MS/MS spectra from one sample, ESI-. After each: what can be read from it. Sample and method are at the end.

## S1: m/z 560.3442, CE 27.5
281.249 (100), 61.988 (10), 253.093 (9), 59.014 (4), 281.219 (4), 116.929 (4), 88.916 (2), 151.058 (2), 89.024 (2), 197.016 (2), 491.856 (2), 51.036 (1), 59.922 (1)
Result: Unassigned.

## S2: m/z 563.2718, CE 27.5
503.251 (100, C24H39O11- (loss of C2H4O2)), 89.024 (70, C3H5O3-), 59.014 (56, C2H3O2-), 71.014 (54, C3H3O2-), 101.024 (43, C4H5O3-), 149.046 (33, C5H9O5-), 73.029 (27, C3H5O2-), 99.009 (26, C4H3O3-), 85.029 (16, C4H5O2-), 113.024 (14, C5H5O3-), 161.046 (10, C6H9O5-), 131.035 (9, C5H7O4-), 191.056 (9, C7H11O6-), 485.239 (8, C24H37O10- (loss of C2H6O3)), 353.197 (8, C19H29O6-), 83.014 (6, C4H3O2-), 221.067 (5, C8H13O7-), 125.024 (5, C6H5O3-), 251.077 (5, C9H15O8-), 371.209 (4), 55.019 (3), 119.035 (3), 96.960 (3), 143.035 (3), 159.030 (3), 87.009 (3), 311.099 (2), 95.014 (2)
Result: Ion formula C26H43O13-; adduct and structure open. Estimated probability 0.99.

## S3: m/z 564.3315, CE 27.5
279.233 (100, C18H31O2-), 504.310 (37, C25H47NO7P- (loss of C2H4O2)), 78.959 (15, O3P-), 152.996 (9, C3H6O5P-), 542.934 (2), 539.965 (2), 187.790 (1), 292.207 (1), 524.651 (1), 162.156 (1), 359.397 (1)
Result: Level 3: LPC 18:2 | C26H50NO7P | [M+HCOO]-.

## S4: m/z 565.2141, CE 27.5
505.193 (100, C22H33O13- (loss of C2H4O2)), 59.014 (87, C2H3O2-), 71.014 (68, C3H3O2-), 101.024 (63, C4H5O3-), 359.136 (60), 85.029 (40, C4H5O2-), 73.030 (30, C3H5O2-), 113.024 (28, C5H5O3-), 83.014 (23, C4H3O2-), 161.046 (21, C6H9O5-), 111.009 (18, C5H3O3-), 99.009 (14, C4H3O3-), 96.960 (12), 89.024 (11, C3H5O3-), 55.019 (9, C3H3O-), 57.034 (7, C3H5O-), 87.009 (7, C3H3O3-), 127.076 (7, C7H11O2-), 125.024 (7, C6H5O3-), 159.030 (6, C6H7O5-), 95.014 (5, C5H3O2-), 72.993 (3), 171.066 (3), 119.035 (3), 506.195 (2), 116.928 (2), 163.062 (2), 97.029 (2)
Result: Ion C24H37O15-, likely [M+CH3COO]- of C22H34O13; structure open. Estimated probability 0.93.

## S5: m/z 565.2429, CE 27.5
565.242 (100, C26H42ClO11- (precursor)), 529.266 (25, C26H41O11- (loss of HCl)), 59.014 (21, C2H3O2-), 89.024 (11, C3H5O3-), 61.988 (9), 71.014 (7, C3H3O2-), 101.024 (6, C4H5O3-), 141.017 (5), 149.045 (5, C5H9O5-), 99.009 (4, C4H3O3-), 73.029 (2, C3H5O2-), 505.259 (2), 131.034 (1, C5H7O4-), 85.029 (1, C4H5O2-), 119.035 (1, C4H7O4-), 388.251 (1), 191.056 (1), 81.035 (1), 90.996 (1)
Result: Ion formula C26H42ClO11-; adduct and structure open. Estimated probability 0.98.

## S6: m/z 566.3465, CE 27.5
281.249 (100, C18H33O2-), 506.325 (32, C25H49NO7P- (loss of C2H4O2)), 78.959 (17, O3P-), 152.996 (7, C3H6O5P-), 268.974 (4), 194.938 (3), 61.988 (1)
Result: Fragments are those of a lysophosphatidylcholine. Mass fits LPC 18:1, C26H52NO7P, as [M+HCOO]-.

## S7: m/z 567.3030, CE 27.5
507.281 (100, C24H43O11- (loss of C2H4O2)), 71.014 (32, C3H3O2-), 101.024 (29, C4H5O3-), 59.014 (23, C2H3O2-), 85.029 (16, C4H5O2-), 73.029 (15, C3H5O2-), 113.024 (15, C5H5O3-), 375.239 (13, C19H35O7-), 89.024 (9, C3H5O3-), 166.027 (8), 161.046 (7, C6H9O5-), 83.014 (7, C4H3O2-), 96.960 (7), 99.009 (6, C4H3O3-), 61.988 (5), 55.019 (4), 343.105 (3), 181.051 (3), 159.030 (3), 87.009 (2), 95.014 (2), 125.024 (2), 97.030 (2), 168.043 (2), 508.289 (2), 167.035 (1), 57.035 (1), 72.993 (1)
Result: Ion formula C26H47O13-; adduct and structure open. Estimated probability 1.00.

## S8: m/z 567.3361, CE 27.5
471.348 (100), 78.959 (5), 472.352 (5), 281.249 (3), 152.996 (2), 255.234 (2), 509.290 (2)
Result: Not annotated.

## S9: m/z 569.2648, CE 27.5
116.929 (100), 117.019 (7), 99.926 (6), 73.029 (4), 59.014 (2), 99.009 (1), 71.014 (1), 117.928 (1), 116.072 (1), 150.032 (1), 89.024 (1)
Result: No annotation.

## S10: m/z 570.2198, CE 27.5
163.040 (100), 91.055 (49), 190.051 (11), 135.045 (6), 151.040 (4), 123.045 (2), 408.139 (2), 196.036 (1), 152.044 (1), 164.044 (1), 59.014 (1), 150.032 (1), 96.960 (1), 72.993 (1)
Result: Unknown.

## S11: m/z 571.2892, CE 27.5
571.289 (100, C25H48O12P- (precursor)), 255.233 (94, C16H31O2-), 152.996 (80, C3H6O5P-), 78.959 (74, O3P-), 241.012 (35, C6H10O8P-), 96.970 (19, H2O4P-), 315.049 (10, C9H16O10P-), 391.225 (4, C19H36O6P-), 409.236 (3), 223.001 (2), 256.236 (1)
Result: Lipid: LPI 16:0 (C25H49O12P, [M-H]-).

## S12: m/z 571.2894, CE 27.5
571.290 (100, C25H48O12P- (precursor)), 255.233 (85, C16H31O2-), 152.996 (75, C3H6O5P-), 78.959 (74, O3P-), 241.012 (28, C6H10O8P-), 96.970 (19, H2O4P-), 315.049 (7, C9H16O10P-), 391.226 (4, C19H36O6P-), 223.001 (3), 256.236 (2), 409.238 (2), 150.980 (2), 171.006 (2), 259.023 (1)
Result: LPI 16:0, C25H49O12P, [M-H]-; lysophosphatidylinositol by its class-specific fragments. The spectrum gives chain length, not branching or attachment site.

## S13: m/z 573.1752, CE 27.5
59.014 (100, C2H3O2-), 71.014 (62, C3H3O2-), 89.024 (54, C3H5O3-), 513.272 (34), 179.057 (27), 101.024 (26, C4H5O3-), 537.199 (21, C26H33O12- (loss of HCl)), 119.035 (21, C4H7O4-), 165.055 (19, C9H9O3-), 327.124 (18, C19H19O5-), 113.024 (16, C5H5O3-), 177.019 (16, C9H5O4-), 150.032 (15, C8H6O3-•), 149.024 (14, C8H5O3-), 85.029 (13, C4H5O2-), 61.988 (13), 96.960 (12), 161.046 (12, C6H9O5-), 164.048 (12, C9H8O3-•), 195.067 (7, C10H11O4-), 137.024 (6, C7H5O3-), 92.117 (6), 73.029 (5, C3H5O2-), 121.030 (5, C7H5O2-), 179.070 (5, C10H11O3-), 511.239 (4), 164.061 (4), 152.071 (4)
Result: Ion formula C26H34ClO12-; adduct and structure open. Estimated probability 0.99.

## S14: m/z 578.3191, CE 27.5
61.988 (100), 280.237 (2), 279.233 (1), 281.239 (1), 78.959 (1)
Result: Unknown.

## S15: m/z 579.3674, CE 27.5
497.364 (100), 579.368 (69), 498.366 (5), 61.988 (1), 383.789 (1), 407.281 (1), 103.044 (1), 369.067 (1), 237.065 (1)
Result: Unassigned.

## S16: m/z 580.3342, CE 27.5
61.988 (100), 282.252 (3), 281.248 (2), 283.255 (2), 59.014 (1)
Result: Unknown.

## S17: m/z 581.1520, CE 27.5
269.046 (100, C15H9O5-), 581.152 (74, C26H29O15- (precursor)), 193.051 (70, C10H9O4-), 125.024 (70, C6H5O3-), 259.061 (59, C14H11O5-), 134.037 (50, C8H6O2-•), 165.019 (41, C8H5O4-), 195.066 (29, C10H11O4-), 178.027 (28, C9H6O4-•), 151.004 (27), 180.043 (27, C9H8O4-•), 225.077 (20, C11H13O5-), 287.057 (16, C15H11O6-), 137.024 (14, C7H5O3-), 371.114 (12, C20H19O7-), 149.061 (12, C9H9O2-), 178.999 (12), 179.035 (11, C9H7O4-), 153.019 (9, C7H5O4-), 419.134 (9, C21H23O9-), 107.014 (7), 149.024 (7, C8H5O3-), 173.061 (7, C11H9O2-), 243.067 (6, C14H11O4-), 241.051 (6, C14H9O4-), 57.035 (6, C3H5O-), 82.954 (6), 176.011 (5)
Result: Ion C26H29O15-, likely [M-H]- of C26H30O15; structure open. Estimated probability 0.99.
Chance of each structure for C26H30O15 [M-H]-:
  O=C1c2c(OC3OC(COC4OCC(O)C(O)C4O)C(O)C(O)C3O)cc(O)cc2OC1(O)Cc1ccc(O)cc1 (in silico) 0.13
  O=C1c2c(O)cc(O)cc2OC(c2ccc(O)cc2)C1OC1OC(COC2OCC(O)(CO)C2O)C(O)C(O)C1O 0.07
  O=C1c2c(OC3OC(CO)C(O)C(O)C3OC3OCC(O)C(O)C3O)cc(O)cc2OC1(O)Cc1ccc(O)cc1 (in silico) 0.04
  not listed 0.76

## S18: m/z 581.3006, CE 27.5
581.301 (100, C27H49O11S- (precursor)), 80.965 (87, HO3S-), 94.981 (21, CH3O3S-), 225.008 (21, C6H9O7S-), 164.986 (16, C4H5O5S-), 79.957 (13), 152.986 (11, C3H5O5S-), 71.014 (9, C3H3O2-), 78.986 (7, CH3O2S-), 122.976 (7, C2H3O4S-), 148.991 (7, C4H5O4S-), 134.976 (6, C3H3O4S-), 281.249 (6, C18H33O2-), 106.981 (5, C2H3O3S-), 125.024 (4, C6H5O3-), 206.997 (4, C6H7O6S-), 299.044 (4, C9H15O9S-), 85.029 (3), 182.997 (3), 87.009 (3), 101.024 (3), 96.960 (2), 73.029 (2), 59.014 (2), 243.018 (2), 97.029 (2), 255.233 (2), 136.991 (1)
Result: Ion C27H49O11S-, likely [M-H]- of C27H50O11S; structure open. Estimated probability 0.99.

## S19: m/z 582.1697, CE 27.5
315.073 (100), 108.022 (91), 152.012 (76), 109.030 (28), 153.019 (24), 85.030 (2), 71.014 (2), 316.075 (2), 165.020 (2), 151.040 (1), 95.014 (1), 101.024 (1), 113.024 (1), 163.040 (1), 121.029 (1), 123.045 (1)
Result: No annotation.

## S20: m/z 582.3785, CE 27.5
283.264 (100, C18H35O2-), 508.341 (53, C25H51NO7P- (loss of C3H6O2)), 78.959 (19, O3P-), 59.014 (18), 224.069 (8, C7H15NO5P-), 284.268 (3), 152.996 (3, C3H6O5P-), 168.043 (2, C4H11NO4P-), 242.081 (2)
Result: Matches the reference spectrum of LPC 18:0: C26H54NO7P, ion [M+CH3COO]-.

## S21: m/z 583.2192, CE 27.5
150.032 (100, C8H6O3-•), 165.056 (70, C9H9O3-), 195.066 (38, C10H11O4-), 149.024 (38, C8H5O3-), 535.198 (34, C30H31O9- (loss of CH4O2)), 357.135 (18, C20H21O6-), 122.038 (15, C7H6O2-•), 369.133 (13, C21H21O6-), 61.988 (13), 339.088 (9, C19H15O6-), 164.048 (8), 327.087 (7, C18H15O6-), 342.110 (7), 121.030 (7, C7H5O2-), 312.064 (6), 505.188 (6), 180.043 (4), 59.014 (3), 92.124 (3), 325.109 (3), 326.117 (3), 71.014 (2), 177.056 (2), 354.111 (2), 268.075 (2), 547.274 (2), 93.034 (2), 503.477 (2)
Result: Ion formula C31H35O11-; adduct and structure open. Estimated probability 1.00.

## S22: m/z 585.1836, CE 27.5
197.046 (100, C9H9O5-), 165.019 (93, C8H5O4-), 182.022 (71, C8H6O5-•), 195.066 (70, C10H11O4-), 180.043 (63, C9H8O4-•), 423.130 (44, C20H23O10-), 225.077 (43, C11H13O5-), 179.035 (29, C9H7O4-), 375.147 (26), 123.009 (23), 166.998 (22), 59.014 (22, C2H3O2-), 137.024 (22, C7H5O3-), 210.054 (19, C10H10O5-•), 239.056 (16, C11H11O6-), 138.032 (16, C7H6O3-•), 217.051 (15, C12H9O4-), 121.029 (14, C7H5O2-), 151.040 (14, C8H7O3-), 71.014 (14, C3H3O2-), 153.056 (13, C8H9O3-), 549.163 (12), 202.027 (11, C11H6O4-•), 136.016 (10), 89.024 (9, C3H5O3-), 164.048 (9), 525.230 (8), 163.040 (8, C9H7O3-)
Result: Ion C26H33O15-, likely [M-H]- of C26H34O15; structure open. Estimated probability 0.96.
Chance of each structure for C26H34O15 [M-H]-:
  COc1cc(C(=O)OCC2OC(OC(CO)C(O)c3cc(OC)c(O)c(OC)c3)C(O)C(O)C2O)cc(OC)c1O 0.15
  COc1cc(C(=O)O)cc(OC)c1OC(CO)C(O)c1cc(OC)c(OC2OC(CO)C(O)C(O)C2O)c(OC)c1 (in silico) 0.03
  not listed 0.82

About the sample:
Organism listed for the study: Manihot esculenta
MS platform: Q Exactive
Study: Reference metabolome of Manihot esculenta, several tissues, redundant spectra removed
